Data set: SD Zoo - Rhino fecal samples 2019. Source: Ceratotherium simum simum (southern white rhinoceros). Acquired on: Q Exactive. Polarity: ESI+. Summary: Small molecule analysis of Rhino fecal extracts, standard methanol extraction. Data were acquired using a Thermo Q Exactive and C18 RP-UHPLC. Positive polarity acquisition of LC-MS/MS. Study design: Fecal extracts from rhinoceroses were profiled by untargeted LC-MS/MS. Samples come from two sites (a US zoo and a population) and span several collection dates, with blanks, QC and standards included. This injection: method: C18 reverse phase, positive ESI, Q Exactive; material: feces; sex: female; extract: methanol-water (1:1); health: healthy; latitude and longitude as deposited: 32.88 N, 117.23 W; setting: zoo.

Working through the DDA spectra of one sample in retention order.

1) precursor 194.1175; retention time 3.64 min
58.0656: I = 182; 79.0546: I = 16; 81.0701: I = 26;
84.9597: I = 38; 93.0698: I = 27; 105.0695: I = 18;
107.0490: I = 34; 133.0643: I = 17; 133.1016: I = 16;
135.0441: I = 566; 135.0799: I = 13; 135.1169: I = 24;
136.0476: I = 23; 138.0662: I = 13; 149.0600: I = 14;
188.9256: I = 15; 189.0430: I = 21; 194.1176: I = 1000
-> The ion is C11H16NO2+.
Chance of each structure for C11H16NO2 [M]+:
  (4-carboxyphenyl)methyl-trimethylazanium, C[N+](C)(C)Cc1ccc(C(=O)O)cc1 (30%)
  other (70%)
Peak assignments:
  194.1176 C11H16NO2+ precursor
  135.1169 C10H15+ (loss of CHNO2)
  135.0441 C8H7O2+ (loss of C3H9N)
  107.0490 C7H7O+ (loss of C4H9NO)
  93.0698 C7H9+ (loss of C4H7NO2)
  81.0701 C6H9+ (loss of C5H7NO2)
  58.0656 C3H8N+ (loss of C8H8O2)

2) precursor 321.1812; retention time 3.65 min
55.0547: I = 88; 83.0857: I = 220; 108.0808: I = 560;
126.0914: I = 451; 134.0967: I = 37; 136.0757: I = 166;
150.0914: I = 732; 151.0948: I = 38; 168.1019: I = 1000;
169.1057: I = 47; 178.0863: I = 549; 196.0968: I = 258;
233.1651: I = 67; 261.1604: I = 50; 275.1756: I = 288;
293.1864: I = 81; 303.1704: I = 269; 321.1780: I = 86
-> C17H25N2O4+; most likely C17H24N2O4 as [M+H]+. No structure assigned.
Peak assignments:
  321.1780 C17H25N2O4+ precursor
  303.1704 C17H23N2O3+ (loss of H2O)
  293.1864 C16H25N2O3+ (loss of CO)
  275.1756 C16H23N2O2+ (loss of CH2O2)
  261.1604 C15H21N2O2+ (loss of C2H4O2)
  233.1651 C14H21N2O+ (loss of C3H4O3)
  196.0968 C10H14NO3+ (loss of C7H11NO)
  178.0863 C10H12NO2+ (loss of C7H13NO2)
  168.1019 C9H14NO2+ (loss of C8H11NO2)
  150.0914 C9H12NO+ (loss of C8H13NO3)
  136.0757 C8H10NO+ (loss of C9H15NO3)
  126.0914 C7H12NO+ (loss of C10H13NO3)
  108.0808 C7H10N+
  83.0857 C6H11+
  55.0547 C4H7+

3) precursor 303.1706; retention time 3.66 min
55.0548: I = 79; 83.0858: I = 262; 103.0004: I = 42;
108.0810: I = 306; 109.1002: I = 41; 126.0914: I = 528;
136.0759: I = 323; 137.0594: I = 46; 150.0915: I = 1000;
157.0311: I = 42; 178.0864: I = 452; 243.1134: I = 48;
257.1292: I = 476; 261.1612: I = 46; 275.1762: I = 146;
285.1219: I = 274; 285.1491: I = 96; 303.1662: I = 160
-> The ion is C17H23N2O3+.
Peak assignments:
  275.1762 C16H23N2O2+ (loss of CO)
  257.1292 C15H17N2O2+ (loss of C2H6O)
  243.1134 C14H15N2O2+ (loss of C3H8O)
  178.0864 C10H12NO2+ (loss of C7H11NO)
  150.0915 C9H12NO+ (loss of C8H11NO2)
  137.0594 C8H9O2+ (loss of C9H14N2O)
  136.0759 C8H10NO+ (loss of C9H13NO2)
  126.0914 C7H12NO+ (loss of C10H11NO2)
  108.0810 C7H10N+ (loss of C10H13NO3)
  83.0858 C6H11+
  55.0548 C4H7+

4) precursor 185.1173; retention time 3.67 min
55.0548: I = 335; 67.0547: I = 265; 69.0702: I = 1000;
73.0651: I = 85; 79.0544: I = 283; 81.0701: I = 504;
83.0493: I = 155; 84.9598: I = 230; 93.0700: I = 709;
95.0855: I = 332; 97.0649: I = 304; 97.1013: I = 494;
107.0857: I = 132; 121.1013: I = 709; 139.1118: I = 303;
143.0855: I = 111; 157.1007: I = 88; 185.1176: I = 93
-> C10H17O3+; most likely C10H16O3 as [M+H]+. No structure assigned.
Chance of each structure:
  Sebacic acid, O=C(O)CCCCCCCCC(=O)O as [M+H-H2O]+ (18%)
  oxacycloundecane-2,11-dione, O=C1CCCCCCCCC(=O)O1 as [M+H]+ (3%)
  other (79%)
Peak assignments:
  185.1176 C10H17O3+ precursor
  139.1118 C9H15O+ (loss of CH2O2)
  121.1013 C9H13+ (loss of CH2O2 + H2O)
  107.0857 C8H11+ (loss of C2H6O3)
  97.1013 C7H13+ (loss of C3H4O3)
  97.0649 C6H9O+ (loss of C4H8O2)
  95.0855 C7H11+ (loss of C3H6O3)
  93.0700 C7H9+ (loss of C3H8O3)
  83.0493 C5H7O+ (loss of C5H10O2)
  81.0701 C6H9+ (loss of C4H8O3)
  79.0544 C6H7+ (loss of C4H10O3)
  73.0651 C4H9O+ (loss of C6H8O2)
  69.0702 C5H9+ (loss of C5H8O3)
  67.0547 C5H7+ (loss of C5H10O3)
  55.0548 C4H7+ (loss of C6H10O3)

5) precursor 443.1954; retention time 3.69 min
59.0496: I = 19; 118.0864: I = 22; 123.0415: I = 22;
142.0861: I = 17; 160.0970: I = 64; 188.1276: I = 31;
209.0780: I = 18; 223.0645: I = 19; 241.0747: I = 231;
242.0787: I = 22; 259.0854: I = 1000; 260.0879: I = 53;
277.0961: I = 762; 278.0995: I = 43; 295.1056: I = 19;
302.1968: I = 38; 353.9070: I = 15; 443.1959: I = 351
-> Unknown.

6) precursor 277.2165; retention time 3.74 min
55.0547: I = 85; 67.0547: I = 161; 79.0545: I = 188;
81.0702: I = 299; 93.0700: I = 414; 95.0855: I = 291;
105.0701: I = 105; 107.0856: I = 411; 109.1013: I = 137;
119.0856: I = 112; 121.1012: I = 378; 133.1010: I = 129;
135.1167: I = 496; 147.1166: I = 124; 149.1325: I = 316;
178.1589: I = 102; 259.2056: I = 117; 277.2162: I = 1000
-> The ion is C18H29O2+.
Peak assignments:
  277.2162 C18H29O2+ precursor
  259.2056 C18H27O+ (loss of H2O)
  149.1325 C11H17+ (loss of C7H12O2)
  147.1166 C11H15+ (loss of C7H14O2)
  135.1167 C10H15+ (loss of C8H14O2)
  133.1010 C10H13+ (loss of C8H16O2)
  121.1012 C9H13+ (loss of C9H16O2)
  119.0856 C9H11+ (loss of C9H18O2)
  109.1013 C8H13+ (loss of C10H16O2)
  107.0856 C8H11+ (loss of C10H18O2)
  105.0701 C8H9+ (loss of C10H20O2)
  95.0855 C7H11+ (loss of C11H18O2)
  93.0700 C7H9+ (loss of C11H20O2)
  81.0702 C6H9+ (loss of C12H20O2)
  79.0545 C6H7+ (loss of C12H22O2)
  67.0547 C5H7+
  55.0547 C4H7+

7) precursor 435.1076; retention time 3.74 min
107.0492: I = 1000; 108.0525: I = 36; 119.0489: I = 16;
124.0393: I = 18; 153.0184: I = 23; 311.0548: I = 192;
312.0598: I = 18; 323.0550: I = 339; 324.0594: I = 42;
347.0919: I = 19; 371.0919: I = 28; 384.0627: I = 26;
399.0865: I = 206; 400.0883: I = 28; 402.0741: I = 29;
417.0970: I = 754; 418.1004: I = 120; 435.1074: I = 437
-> The ion is C24H19O8+.
Peak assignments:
  435.1074 C24H19O8+ precursor
  417.0970 C24H17O7+ (loss of H2O)
  399.0865 C24H15O6+ (loss of 2 H2O)
  323.0550 C18H11O6+ (loss of C6H8O2)
  311.0548 C17H11O6+ (loss of C7H8O2)
  107.0492 C7H7O+

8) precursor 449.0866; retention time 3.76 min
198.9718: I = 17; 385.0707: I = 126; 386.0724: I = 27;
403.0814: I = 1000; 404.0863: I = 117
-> C24H17O9+; most likely C24H16O9 as [M+H]+. No structure assigned.
Chance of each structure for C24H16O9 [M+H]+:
  CC(C(=O)O)c1c(O)cc2c(c1C(=O)O)C1(OC(=O)c3ccccc31)c1ccc(O)cc1O2 (4%)
  11-O-Demethyl-6-deoxypradinone I, Cc1cc2c(c(O)c1C(=O)O)-c1c(cc3c(c1O)C(=O)c1cc(O)cc(O)c1C3=O)CC2O (4%)
  CC(C(=O)O)c1ccc2c(c1C(=O)O)C(=O)OC21c2ccc(O)cc2Oc2cc(O)ccc21 (4%)
  other (88%)
Peak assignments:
  403.0814 C23H15O7+ (loss of CH2O2)
  385.0707 C23H13O6+ (loss of CH2O2 + H2O)

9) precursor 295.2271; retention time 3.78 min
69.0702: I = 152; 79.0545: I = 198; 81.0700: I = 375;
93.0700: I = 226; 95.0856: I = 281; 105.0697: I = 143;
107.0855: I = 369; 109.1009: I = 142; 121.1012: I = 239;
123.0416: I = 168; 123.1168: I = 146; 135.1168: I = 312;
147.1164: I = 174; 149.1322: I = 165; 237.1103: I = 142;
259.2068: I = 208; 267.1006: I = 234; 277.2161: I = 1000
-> The ion is C18H31O3+.
Peak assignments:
  277.2161 C18H29O2+ (loss of H2O)
  149.1322 C11H17+ (loss of C7H14O3)
  147.1164 C11H15+ (loss of C7H16O3)
  135.1168 C10H15+ (loss of C8H16O3)
  123.1168 C9H15+ (loss of C9H16O3)
  121.1012 C9H13+ (loss of C9H18O3)
  109.1009 C8H13+ (loss of C10H18O3)
  107.0855 C8H11+ (loss of C10H20O3)
  105.0697 C8H9+ (loss of C10H22O3)
  95.0856 C7H11+
  93.0700 C7H9+
  81.0700 C6H9+
  79.0545 C6H7+
  69.0702 C5H9+

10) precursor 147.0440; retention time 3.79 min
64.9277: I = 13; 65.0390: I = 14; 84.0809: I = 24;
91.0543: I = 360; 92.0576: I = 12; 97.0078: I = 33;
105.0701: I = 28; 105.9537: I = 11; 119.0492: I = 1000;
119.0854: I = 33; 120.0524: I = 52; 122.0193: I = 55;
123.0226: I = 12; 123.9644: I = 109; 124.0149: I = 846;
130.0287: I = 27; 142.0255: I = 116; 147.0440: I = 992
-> The ion is C9H7O2+.
Peak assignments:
  147.0440 C9H7O2+ precursor
  119.0492 C8H7O+ (loss of CO)
  91.0543 C7H7+ (loss of C2O2)

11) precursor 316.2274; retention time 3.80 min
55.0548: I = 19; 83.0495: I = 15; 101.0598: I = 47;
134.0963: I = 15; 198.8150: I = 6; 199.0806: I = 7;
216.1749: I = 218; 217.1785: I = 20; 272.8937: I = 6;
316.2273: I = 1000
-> The ion is C20H30NO2+.
Peak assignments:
  316.2273 C20H30NO2+ precursor
  216.1749 C15H22N+ (loss of C5H8O2)
  134.0963 C9H12N+ (loss of C11H18O2)
  101.0598 C5H9O2+
  83.0495 C5H7O+
  55.0548 C4H7+

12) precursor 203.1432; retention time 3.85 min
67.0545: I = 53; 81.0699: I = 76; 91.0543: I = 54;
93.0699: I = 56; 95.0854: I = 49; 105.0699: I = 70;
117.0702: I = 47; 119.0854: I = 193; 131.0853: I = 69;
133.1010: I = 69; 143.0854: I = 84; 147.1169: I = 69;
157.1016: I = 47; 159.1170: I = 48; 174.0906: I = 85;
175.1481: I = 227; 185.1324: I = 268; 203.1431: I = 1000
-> The ion is C14H19O+.
Peak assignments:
  203.1431 C14H19O+ precursor
  185.1324 C14H17+ (loss of H2O)
  175.1481 C13H19+ (loss of CO)
  159.1170 C12H15+ (loss of C2H4O)
  157.1016 C12H13+ (loss of C2H6O)
  147.1169 C11H15+ (loss of C3H4O)
  143.0854 C11H11+ (loss of C3H8O)
  133.1010 C10H13+ (loss of C4H6O)
  131.0853 C10H11+ (loss of C4H8O)
  119.0854 C9H11+ (loss of C5H8O)
  117.0702 C9H9+ (loss of C5H10O)
  105.0699 C8H9+ (loss of C6H10O)
  95.0854 C7H11+ (loss of C7H8O)
  93.0699 C7H9+ (loss of C7H10O)
  91.0543 C7H7+ (loss of C7H12O)
  81.0699 C6H9+ (loss of C8H10O)
  67.0545 C5H7+ (loss of C9H12O)

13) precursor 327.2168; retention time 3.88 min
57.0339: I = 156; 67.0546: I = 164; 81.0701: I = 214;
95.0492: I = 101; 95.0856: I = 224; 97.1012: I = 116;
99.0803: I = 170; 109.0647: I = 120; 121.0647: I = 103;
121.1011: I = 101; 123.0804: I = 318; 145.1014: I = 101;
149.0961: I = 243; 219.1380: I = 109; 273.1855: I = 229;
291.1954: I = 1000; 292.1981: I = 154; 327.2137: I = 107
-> C18H31O5+; most likely C18H30O5 as [M+H]+. No structure assigned.
Peak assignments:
  327.2137 C18H31O5+ precursor
  291.1954 C18H27O3+ (loss of 2 H2O)
  273.1855 C18H25O2+ (loss of 3 H2O)
  149.0961 C10H13O+ (loss of C8H18O4)
  145.1014 C11H13+ (loss of C7H18O5)
  123.0804 C8H11O+
  121.1011 C9H13+
  121.0647 C8H9O+
  109.0647 C7H9O+
  99.0803 C6H11O+
  97.1012 C7H13+
  95.0856 C7H11+
  95.0492 C6H7O+
  81.0701 C6H9+
  67.0546 C5H7+
  57.0339 C3H5O+

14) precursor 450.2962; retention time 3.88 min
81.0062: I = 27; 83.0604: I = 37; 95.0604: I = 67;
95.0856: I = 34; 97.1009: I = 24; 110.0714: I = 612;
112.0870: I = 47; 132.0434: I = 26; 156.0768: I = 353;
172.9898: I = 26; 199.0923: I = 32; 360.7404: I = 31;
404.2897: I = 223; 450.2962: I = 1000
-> C24H40N3O5+; most likely C24H39N3O5 as [M+H]+. No structure assigned.
Peak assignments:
  450.2962 C24H40N3O5+ precursor
  404.2897 C23H38N3O3+ (loss of CH2O2)
  156.0768 C6H10N3O2+
  112.0870 C5H10N3+
  110.0714 C5H8N3+
  95.0856 C7H11+
  95.0604 C5H7N2+
  83.0604 C4H7N2+

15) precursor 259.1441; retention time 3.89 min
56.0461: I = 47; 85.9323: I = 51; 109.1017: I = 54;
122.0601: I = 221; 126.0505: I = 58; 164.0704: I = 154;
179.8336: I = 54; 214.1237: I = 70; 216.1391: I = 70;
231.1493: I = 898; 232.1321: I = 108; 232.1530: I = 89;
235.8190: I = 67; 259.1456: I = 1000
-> The ion is C15H19N2O2+.
Peak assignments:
  259.1456 C15H19N2O2+ precursor
  231.1493 C14H19N2O+ (loss of CO)
  216.1391 C14H18NO+ (loss of HNCO)
  164.0704 C9H10NO2+ (loss of C6H9N)
  122.0601 C7H8NO+ (loss of C8H11NO)
  109.1017 C8H13+ (loss of C7H6N2O2)

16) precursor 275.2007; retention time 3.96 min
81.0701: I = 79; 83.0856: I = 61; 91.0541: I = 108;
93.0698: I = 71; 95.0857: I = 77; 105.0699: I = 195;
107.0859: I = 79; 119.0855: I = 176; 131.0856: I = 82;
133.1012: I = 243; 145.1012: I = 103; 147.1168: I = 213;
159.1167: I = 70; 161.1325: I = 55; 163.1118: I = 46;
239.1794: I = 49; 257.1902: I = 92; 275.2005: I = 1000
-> The ion is C18H27O2+.
Peak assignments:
  275.2005 C18H27O2+ precursor
  257.1902 C18H25O+ (loss of H2O)
  239.1794 C18H23+ (loss of 2 H2O)
  163.1118 C11H15O+ (loss of C7H12O)
  161.1325 C12H17+ (loss of C6H10O2)
  159.1167 C12H15+ (loss of C6H12O2)
  147.1168 C11H15+ (loss of C7H12O2)
  145.1012 C11H13+ (loss of C7H14O2)
  133.1012 C10H13+ (loss of C8H14O2)
  131.0856 C10H11+ (loss of C8H16O2)
  119.0855 C9H11+ (loss of C9H16O2)
  107.0859 C8H11+ (loss of C10H16O2)
  105.0699 C8H9+ (loss of C10H18O2)
  95.0857 C7H11+ (loss of C11H16O2)
  93.0698 C7H9+ (loss of C11H18O2)
  91.0541 C7H7+ (loss of C11H20O2)
  83.0856 C6H11+ (loss of C12H16O2)
  81.0701 C6H9+ (loss of C12H18O2)

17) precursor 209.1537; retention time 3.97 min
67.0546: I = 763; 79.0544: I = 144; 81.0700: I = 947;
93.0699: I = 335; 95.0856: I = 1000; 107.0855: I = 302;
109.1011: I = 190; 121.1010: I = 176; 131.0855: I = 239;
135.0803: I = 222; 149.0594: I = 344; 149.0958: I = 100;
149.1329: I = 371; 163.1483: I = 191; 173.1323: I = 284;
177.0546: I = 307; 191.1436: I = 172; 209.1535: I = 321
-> The ion is C13H21O2+.
Peak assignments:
  209.1535 C13H21O2+ precursor
  191.1436 C13H19O+ (loss of H2O)
  173.1323 C13H17+ (loss of 2 H2O)
  163.1483 C12H19+ (loss of CH2O2)
  149.1329 C11H17+ (loss of C2H4O2)
  149.0958 C10H13O+ (loss of C3H8O)
  135.0803 C9H11O+ (loss of C4H10O)
  131.0855 C10H11+ (loss of C3H10O2)
  121.1010 C9H13+ (loss of C4H8O2)
  109.1011 C8H13+ (loss of C5H8O2)
  107.0855 C8H11+ (loss of C5H10O2)
  95.0856 C7H11+ (loss of C6H10O2)
  93.0699 C7H9+ (loss of C6H12O2)
  81.0700 C6H9+ (loss of C7H12O2)
  79.0544 C6H7+ (loss of C7H14O2)
  67.0546 C5H7+ (loss of C8H14O2)

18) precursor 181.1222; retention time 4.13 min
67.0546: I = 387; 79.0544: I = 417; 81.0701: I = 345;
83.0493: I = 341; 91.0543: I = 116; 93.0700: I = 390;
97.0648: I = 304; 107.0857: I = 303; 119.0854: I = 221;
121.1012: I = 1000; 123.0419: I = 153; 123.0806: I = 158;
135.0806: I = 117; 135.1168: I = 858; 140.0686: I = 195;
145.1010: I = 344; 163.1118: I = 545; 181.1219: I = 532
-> C11H16O2, [M+H]+: Dihydroactinidiolide or an isomer (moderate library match). CC1(C)CCCC2(C)OC(=O)C=C12.
Peak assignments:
  181.1219 C11H17O2+ precursor
  163.1118 C11H15O+ (loss of H2O)
  145.1010 C11H13+ (loss of 2 H2O)
  135.1168 C10H15+ (loss of CH2O2)
  123.0806 C8H11O+ (loss of C3H6O)
  121.1012 C9H13+ (loss of C2H4O2)
  119.0854 C9H11+ (loss of C2H6O2)
  107.0857 C8H11+ (loss of C3H6O2)
  97.0648 C6H9O+ (loss of C5H8O)
  93.0700 C7H9+ (loss of C4H8O2)
  91.0543 C7H7+ (loss of C4H10O2)
  81.0701 C6H9+ (loss of C5H8O2)
  79.0544 C6H7+ (loss of C5H10O2)
  67.0546 C5H7+ (loss of C6H10O2)

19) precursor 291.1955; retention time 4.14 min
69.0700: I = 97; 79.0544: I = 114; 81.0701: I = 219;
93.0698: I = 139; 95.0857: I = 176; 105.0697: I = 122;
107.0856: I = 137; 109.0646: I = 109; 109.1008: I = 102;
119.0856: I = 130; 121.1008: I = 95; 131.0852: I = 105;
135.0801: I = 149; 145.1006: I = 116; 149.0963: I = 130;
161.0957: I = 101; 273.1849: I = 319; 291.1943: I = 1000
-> The ion is C18H27O3+.
Peak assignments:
  291.1943 C18H27O3+ precursor
  273.1849 C18H25O2+ (loss of H2O)
  161.0957 C11H13O+ (loss of C7H14O2)
  149.0963 C10H13O+ (loss of C8H14O2)
  145.1006 C11H13+ (loss of C7H14O3)
  135.0801 C9H11O+ (loss of C9H16O2)
  131.0852 C10H11+ (loss of C8H16O3)
  121.1008 C9H13+ (loss of C9H14O3)
  119.0856 C9H11+ (loss of C9H16O3)
  109.1008 C8H13+ (loss of C10H14O3)
  109.0646 C7H9O+ (loss of C11H18O2)
  107.0856 C8H11+ (loss of C10H16O3)
  105.0697 C8H9+ (loss of C10H18O3)
  95.0857 C7H11+ (loss of C11H16O3)
  93.0698 C7H9+ (loss of C11H18O3)
  81.0701 C6H9+
  79.0544 C6H7+
  69.0700 C5H9+

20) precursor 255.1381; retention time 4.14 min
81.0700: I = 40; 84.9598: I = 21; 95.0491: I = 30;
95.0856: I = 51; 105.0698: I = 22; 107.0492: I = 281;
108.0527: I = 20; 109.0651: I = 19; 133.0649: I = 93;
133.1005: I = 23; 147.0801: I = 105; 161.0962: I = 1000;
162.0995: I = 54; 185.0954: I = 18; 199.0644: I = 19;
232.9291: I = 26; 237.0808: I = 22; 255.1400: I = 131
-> The ion is C17H19O2+.
Chance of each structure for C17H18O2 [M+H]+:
  4-[1-(4-hydroxyphenyl)cyclopentyl]phenol, Oc1ccc(C2(c3ccc(O)cc3)CCCC2)cc1 (14%)
  other (86%)
Peak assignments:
  255.1400 C17H19O2+ precursor
  161.0962 C11H13O+ (loss of C6H6O)
  147.0801 C10H11O+ (loss of C7H8O)
  133.0649 C9H9O+ (loss of C8H10O)
  107.0492 C7H7O+ (loss of C10H12O)
  95.0856 C7H11+ (loss of C10H8O2)

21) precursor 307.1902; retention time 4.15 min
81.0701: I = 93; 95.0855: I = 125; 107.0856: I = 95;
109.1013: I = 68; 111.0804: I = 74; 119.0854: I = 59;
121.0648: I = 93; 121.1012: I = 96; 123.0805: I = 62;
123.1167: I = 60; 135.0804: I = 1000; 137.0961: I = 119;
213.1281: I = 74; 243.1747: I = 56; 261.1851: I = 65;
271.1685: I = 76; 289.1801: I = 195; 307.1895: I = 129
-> The ion is C18H27O4+.
Peak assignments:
  307.1895 C18H27O4+ precursor
  289.1801 C18H25O3+ (loss of H2O)
  271.1685 C18H23O2+ (loss of 2 H2O)
  261.1851 C17H25O2+ (loss of CH2O2)
  243.1747 C17H23O+ (loss of CH2O2 + H2O)
  213.1281 C15H17O+ (loss of C3H10O3)
  137.0961 C9H13O+ (loss of C9H14O3)
  135.0804 C9H11O+ (loss of C9H16O3)
  123.1167 C9H15+ (loss of C9H12O4)
  123.0805 C8H11O+ (loss of C10H16O3)
  121.1012 C9H13+ (loss of C9H14O4)
  121.0648 C8H9O+ (loss of C10H18O3)
  119.0854 C9H11+ (loss of C9H16O4)
  111.0804 C7H11O+ (loss of C11H16O3)
  109.1013 C8H13+ (loss of C10H14O4)
  107.0856 C8H11+
  95.0855 C7H11+
  81.0701 C6H9+

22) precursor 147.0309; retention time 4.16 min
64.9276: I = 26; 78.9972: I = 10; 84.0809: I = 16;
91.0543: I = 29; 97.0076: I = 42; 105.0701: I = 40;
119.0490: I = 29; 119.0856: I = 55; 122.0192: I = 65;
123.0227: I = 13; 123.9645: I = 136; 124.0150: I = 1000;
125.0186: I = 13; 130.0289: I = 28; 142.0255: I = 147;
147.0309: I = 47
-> Unassigned.

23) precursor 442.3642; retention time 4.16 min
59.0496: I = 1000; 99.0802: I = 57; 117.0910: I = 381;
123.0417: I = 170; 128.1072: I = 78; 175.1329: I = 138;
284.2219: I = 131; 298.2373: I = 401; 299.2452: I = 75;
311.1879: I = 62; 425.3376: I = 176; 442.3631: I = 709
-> Tentative composition C24H48N3O4+.
Peak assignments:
  442.3631 C24H48N3O4+ precursor
  425.3376 C24H45N2O4+ (loss of NH3)
  298.2373 C17H32NO3+ (loss of C7H16N2O)
  284.2219 C16H30NO3+ (loss of C8H18N2O)
  175.1329 C9H19O3+
  128.1072 C7H14NO+
  117.0910 C6H13O2+
  99.0802 C6H11O+
  59.0496 C3H7O+

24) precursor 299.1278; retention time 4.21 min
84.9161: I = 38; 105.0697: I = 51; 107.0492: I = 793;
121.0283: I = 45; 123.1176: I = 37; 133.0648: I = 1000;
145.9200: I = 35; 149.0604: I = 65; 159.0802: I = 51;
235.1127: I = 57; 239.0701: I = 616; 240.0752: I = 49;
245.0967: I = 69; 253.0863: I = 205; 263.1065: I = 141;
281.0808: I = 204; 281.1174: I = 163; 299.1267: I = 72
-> Level 3: C18H18O4 | [M+H]+ | Enterolactone or isomer | O=C1OCC(Cc2cccc(O)c2)C1Cc1cccc(O)c1.
Peak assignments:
  299.1267 C18H19O4+ precursor
  281.1174 C18H17O3+ (loss of H2O)
  263.1065 C18H15O2+ (loss of 2 H2O)
  245.0967 C18H13O+ (loss of 3 H2O)
  235.1127 C17H15O+ (loss of CH2O2 + H2O)
  159.0802 C11H11O+ (loss of C7H8O3)
  149.0604 C9H9O2+ (loss of C9H10O2)
  133.0648 C9H9O+ (loss of C9H10O3)
  121.0283 C7H5O2+ (loss of C11H14O2)
  107.0492 C7H7O+ (loss of C11H12O3)
  105.0697 C8H9+ (loss of C10H10O4)

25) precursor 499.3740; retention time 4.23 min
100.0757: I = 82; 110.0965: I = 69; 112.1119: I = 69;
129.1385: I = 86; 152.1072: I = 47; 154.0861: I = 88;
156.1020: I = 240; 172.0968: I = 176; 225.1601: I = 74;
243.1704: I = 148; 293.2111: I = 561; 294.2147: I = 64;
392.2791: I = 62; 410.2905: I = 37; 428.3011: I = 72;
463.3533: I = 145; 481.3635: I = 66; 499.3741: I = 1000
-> The ion is C27H51N2O6+. Likely class: Fatty Acyls.
Peak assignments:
  499.3741 C27H51N2O6+ precursor
  481.3635 C27H49N2O5+ (loss of H2O)
  463.3533 C27H47N2O4+ (loss of 2 H2O)
  428.3011 C23H42NO6+ (loss of C4H9N)
  410.2905 C23H40NO5+ (loss of C4H11NO)
  293.2111 C18H29O3+
  243.1704 C12H23N2O3+
  225.1601 C12H21N2O2+
  172.0968 C8H14NO3+
  156.1020 C8H14NO2+
  154.0861 C8H12NO2+
  152.1072 C9H14NO+
  129.1385 C7H17N2+
  112.1119 C7H14N+
  110.0965 C7H12N+
  100.0757 C5H10NO+

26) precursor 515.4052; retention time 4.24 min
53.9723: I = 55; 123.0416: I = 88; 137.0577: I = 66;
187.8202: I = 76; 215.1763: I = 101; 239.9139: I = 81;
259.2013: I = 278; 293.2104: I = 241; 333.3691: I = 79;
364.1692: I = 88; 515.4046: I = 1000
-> Not annotated.

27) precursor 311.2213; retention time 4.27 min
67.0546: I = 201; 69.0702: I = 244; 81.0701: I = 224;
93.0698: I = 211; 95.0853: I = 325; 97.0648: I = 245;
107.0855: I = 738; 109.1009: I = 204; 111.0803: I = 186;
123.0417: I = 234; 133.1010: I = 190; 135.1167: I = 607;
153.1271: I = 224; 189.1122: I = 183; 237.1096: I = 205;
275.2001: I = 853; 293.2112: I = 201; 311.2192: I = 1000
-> Unknown.

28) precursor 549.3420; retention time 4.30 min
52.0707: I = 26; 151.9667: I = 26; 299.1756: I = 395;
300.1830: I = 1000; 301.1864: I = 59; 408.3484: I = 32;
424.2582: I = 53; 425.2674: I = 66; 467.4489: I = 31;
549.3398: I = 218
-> No confident match or formula.

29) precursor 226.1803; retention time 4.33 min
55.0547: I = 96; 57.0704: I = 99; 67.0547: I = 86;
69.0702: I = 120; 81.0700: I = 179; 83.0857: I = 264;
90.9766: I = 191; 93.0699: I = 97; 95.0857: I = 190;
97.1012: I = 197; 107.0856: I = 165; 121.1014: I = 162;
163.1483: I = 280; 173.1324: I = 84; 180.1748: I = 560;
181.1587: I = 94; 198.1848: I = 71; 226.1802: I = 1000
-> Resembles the [M+H-H2O]+ spectrum of FA 13:1;O2 (m/z 227.1642); the precursor differs by +HN -O. 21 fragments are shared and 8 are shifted. Ion formula C13H24NO2+. Reads as O replaced by NH (such as acid to amide). The link is tentative.
Peak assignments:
  226.1802 C13H24NO2+ precursor
  181.1587 C12H21O+ (loss of CH3NO)
  180.1748 C12H22N+ (loss of CH2O2)
  163.1483 C12H19+ (loss of CH5NO2)
  121.1014 C9H13+ (loss of C4H11NO2)
  107.0856 C8H11+ (loss of C5H13NO2)
  97.1012 C7H13+ (loss of C6H11NO2)
  95.0857 C7H11+ (loss of C6H13NO2)
  93.0699 C7H9+ (loss of C6H15NO2)
  83.0857 C6H11+ (loss of C7H13NO2)
  81.0700 C6H9+ (loss of C7H15NO2)
  69.0702 C5H9+ (loss of C8H15NO2)
  67.0547 C5H7+ (loss of C8H17NO2)
  57.0704 C4H9+ (loss of C9H15NO2)
  55.0547 C4H7+ (loss of C9H17NO2)
